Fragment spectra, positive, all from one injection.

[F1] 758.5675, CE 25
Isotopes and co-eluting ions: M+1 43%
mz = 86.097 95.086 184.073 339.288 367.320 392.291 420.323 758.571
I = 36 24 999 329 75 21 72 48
assignment = - - [C5H15NO4P+] [C21H39O3+] [C23H43O3+] - [C22H47NO4P+] [C42H81NO8P+ (precursor)]
ID: phosphatidylcholine; PC 34:2; C42H80NO8P; [M+H]+. Only the total of carbons and double bonds is known. Retention 12.9 min.

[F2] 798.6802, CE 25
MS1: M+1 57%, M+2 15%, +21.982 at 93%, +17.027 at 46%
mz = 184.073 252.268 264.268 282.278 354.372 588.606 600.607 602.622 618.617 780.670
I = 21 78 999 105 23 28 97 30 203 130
assignment = - - [C18H34N+] - - - [C41H78NO+] - [C41H80NO2+] [C47H90NO7+ (H2O lost)]
ID: Lipid: HexCer 18:1;O2/23:0 (C47H91NO8, [M+H]+). Retention 12.8 min.

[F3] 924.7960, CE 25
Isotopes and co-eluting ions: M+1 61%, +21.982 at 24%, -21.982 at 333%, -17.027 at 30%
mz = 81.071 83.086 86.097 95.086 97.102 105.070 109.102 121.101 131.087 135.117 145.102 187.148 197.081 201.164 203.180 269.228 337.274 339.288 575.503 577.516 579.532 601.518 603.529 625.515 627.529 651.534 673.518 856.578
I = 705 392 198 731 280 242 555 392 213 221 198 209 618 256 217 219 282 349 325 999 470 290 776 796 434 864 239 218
assignment = [C6H9+] [C6H11+] [C5H12N+] [C7H11+] [C7H13+] [C8H9+] [C8H13+] [C9H13+] - [C10H15+] [C11H13+] [C14H19+] [C10H13O4+] [C15H21+] [C15H23+] - [C21H37O3+] [C19H40NaO3+] - [C35H70NaO4+] [C35H72NaO4+] - - - - [C41H72NaO4+] - -
ID: Ion formula C57H107NNaO6+; adduct and structure open. Another ion of the same compound would help confirm this. Retention 12.8 min.

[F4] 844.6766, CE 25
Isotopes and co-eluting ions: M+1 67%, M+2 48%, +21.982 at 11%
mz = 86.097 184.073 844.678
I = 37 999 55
assignment = - [C5H15NO4P+] [C48H95NO8P+ (precursor)]
ID: Fragments are those of a phosphatidylcholine. Mass fits PC 40:1, C48H94NO8P, as [M+H]+. Retention 12.8 min.

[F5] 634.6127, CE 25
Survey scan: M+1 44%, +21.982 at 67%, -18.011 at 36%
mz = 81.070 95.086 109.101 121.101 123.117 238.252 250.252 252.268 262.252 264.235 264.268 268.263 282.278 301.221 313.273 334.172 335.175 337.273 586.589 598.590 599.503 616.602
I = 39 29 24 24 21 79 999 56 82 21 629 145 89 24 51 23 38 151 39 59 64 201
assignment = - - - - - [C16H32N+] [C17H32N+] - - - - - - - [C19H37O3+] - - - - - - [C41H78NO2+ (H2O lost)]
ID: Cer 41:2;O2, C41H79NO3, [M+H]+; ceramide by its class-specific fragments. Retention 12.8 min.

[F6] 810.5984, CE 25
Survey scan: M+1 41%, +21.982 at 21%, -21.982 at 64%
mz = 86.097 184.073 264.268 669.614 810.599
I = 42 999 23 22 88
assignment = [C5H12N+] [C5H15NO4P+] - - [C46H85NO8P+ (precursor)]
ID: phosphatidylcholine; PC 38:4; C46H84NO8P; [M+H]+. Retention 12.8 min.

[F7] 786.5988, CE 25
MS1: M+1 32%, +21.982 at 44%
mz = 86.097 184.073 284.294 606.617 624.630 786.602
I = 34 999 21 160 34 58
assignment = - [C5H15NO4P+] - [C40H80NO2+] - [C44H85NO8P+ (precursor)]
ID: phosphatidylcholine; PC 36:2; C44H84NO8P; [M+H]+. Retention 12.8 min.

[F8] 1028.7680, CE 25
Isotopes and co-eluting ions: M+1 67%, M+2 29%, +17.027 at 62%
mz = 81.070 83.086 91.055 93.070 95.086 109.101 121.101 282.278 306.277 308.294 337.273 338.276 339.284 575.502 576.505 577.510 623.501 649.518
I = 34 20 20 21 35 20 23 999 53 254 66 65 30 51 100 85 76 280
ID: Unknown. Retention 12.9 min.

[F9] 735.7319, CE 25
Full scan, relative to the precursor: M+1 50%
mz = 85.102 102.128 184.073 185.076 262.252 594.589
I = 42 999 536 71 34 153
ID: Unknown. Retention 12.9 min.

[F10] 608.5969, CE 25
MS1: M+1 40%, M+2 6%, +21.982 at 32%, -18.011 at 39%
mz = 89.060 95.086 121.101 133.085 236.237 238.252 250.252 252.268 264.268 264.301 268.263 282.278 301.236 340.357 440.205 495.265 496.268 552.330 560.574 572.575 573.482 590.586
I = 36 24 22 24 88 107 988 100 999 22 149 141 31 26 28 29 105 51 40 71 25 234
assignment = - - - - [C16H30N+] - - - - - - - - - - - - - - - - [C39H76NO2+ (H2O lost)]
ID: Fragments are those of a ceramide. Mass fits Cer 39:1;O2, C39H77NO3, as [M+H]+. Retention 12.9 min.

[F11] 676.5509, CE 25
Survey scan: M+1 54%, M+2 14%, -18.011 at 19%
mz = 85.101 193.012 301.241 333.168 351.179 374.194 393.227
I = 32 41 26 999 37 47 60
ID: Unassigned. Retention 12.8 min.

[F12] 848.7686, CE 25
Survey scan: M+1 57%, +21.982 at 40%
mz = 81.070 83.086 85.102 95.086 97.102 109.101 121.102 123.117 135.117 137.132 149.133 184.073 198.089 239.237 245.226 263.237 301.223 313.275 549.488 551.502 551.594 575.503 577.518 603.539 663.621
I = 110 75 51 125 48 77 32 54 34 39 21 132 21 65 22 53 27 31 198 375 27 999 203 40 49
assignment = [C6H9+] [C6H11+] [C6H13+] [C7H11+] [C7H13+] [C8H13+] - [C9H15+] - - - - - [C16H31O+] - [C18H31O+] - - [C35H65O4+] [C35H67O4+] - [C37H67O4+] [C37H69O4+] - -
ID: Level 3: TG 50:2 | C53H98O6 | [M+NH4]+. Retention 12.8 min.

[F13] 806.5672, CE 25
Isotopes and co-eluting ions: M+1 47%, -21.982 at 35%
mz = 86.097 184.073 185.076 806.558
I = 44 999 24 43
assignment = [C5H12N+] [C5H15NO4P+] - -
ID: Lipid: PC 38:6 (C46H80NO8P, [M+H]+). Retention 12.9 min.

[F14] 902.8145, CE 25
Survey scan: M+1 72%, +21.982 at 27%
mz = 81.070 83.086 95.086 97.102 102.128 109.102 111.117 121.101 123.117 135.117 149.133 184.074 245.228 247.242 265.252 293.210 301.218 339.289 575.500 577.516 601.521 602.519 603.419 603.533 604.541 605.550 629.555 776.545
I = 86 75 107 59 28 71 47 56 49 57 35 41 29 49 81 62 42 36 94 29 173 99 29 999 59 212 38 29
assignment = [C6H9+] [C6H11+] [C7H11+] [C7H13+] - [C8H13+] [C8H15+] [C9H13+] [C9H15+] [C10H15+] - - - [C18H31+] [C18H33O+] - - - - - [C39H69O4+] - - [C39H71O4+] - [C39H73O4+] - -
ID: Lipid: TG 54:3 (C57H104O6, [M+NH4]+). Sum composition; the individual chains are not resolved. Retention 12.8 min.

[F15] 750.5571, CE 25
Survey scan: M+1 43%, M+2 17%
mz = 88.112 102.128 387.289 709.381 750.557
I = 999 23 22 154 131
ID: Unassigned. Retention 12.8 min.

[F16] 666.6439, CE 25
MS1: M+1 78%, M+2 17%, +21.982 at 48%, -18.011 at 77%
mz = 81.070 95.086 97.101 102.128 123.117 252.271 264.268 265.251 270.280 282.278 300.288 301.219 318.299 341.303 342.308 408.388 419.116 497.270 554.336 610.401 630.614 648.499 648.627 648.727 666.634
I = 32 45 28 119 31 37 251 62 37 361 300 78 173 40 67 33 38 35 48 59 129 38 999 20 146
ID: Unassigned. Retention 12.8 min.

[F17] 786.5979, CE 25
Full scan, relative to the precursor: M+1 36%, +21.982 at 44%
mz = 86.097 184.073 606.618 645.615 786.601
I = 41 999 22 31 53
assignment = [C5H12N+] [C5H15NO4P+] - - [C44H85NO8P+ (precursor)]
ID: Level 3: PC 36:2 | C44H84NO8P | [M+H]+. Sum composition; the individual chains are not resolved. Retention 12.9 min.

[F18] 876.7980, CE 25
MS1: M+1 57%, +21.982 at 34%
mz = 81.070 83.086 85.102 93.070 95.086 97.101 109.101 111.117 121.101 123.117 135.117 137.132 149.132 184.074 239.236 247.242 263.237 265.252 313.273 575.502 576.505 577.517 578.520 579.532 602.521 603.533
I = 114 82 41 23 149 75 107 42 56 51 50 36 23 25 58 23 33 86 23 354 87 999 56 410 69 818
assignment = [C6H9+] [C6H11+] [C6H13+] - [C7H11+] [C7H13+] [C8H13+] [C8H15+] [C9H13+] [C9H15+] [C10H15+] - - - - - - [C18H33O+] - [C37H67O4+] - - - - - [C39H71O4+]
ID: Level 3: TG 52:2 | C55H102O6 | [M+NH4]+. Sum composition; the individual chains are not resolved. Retention 12.9 min.

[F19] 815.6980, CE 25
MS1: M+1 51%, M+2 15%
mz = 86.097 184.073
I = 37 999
assignment = - [C5H15NO4P+]
ID: [M+H]+ of SM 42:1;O2, C47H95N2O6P. Retention 12.9 min.

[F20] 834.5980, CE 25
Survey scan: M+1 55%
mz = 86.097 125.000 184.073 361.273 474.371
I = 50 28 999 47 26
assignment = [C5H12N+] - [C5H15NO4P+] - -
ID: [M+H]+ of PC 40:6, C48H84NO8P (rule-based lipid annotation). Retention 12.8 min.

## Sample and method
Organism: Mus musculus
Acquired on: Thermo Q Exactive Plus Orbitrap
Study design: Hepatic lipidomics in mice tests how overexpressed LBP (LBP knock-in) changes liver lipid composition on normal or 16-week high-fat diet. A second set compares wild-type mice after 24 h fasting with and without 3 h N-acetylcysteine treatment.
This injection: treatment: 24 h fasting then N-acetylcysteine; material: liver; genotype: wild type; method: positive mode, reversed phase C18; time: 3 h NAC
Data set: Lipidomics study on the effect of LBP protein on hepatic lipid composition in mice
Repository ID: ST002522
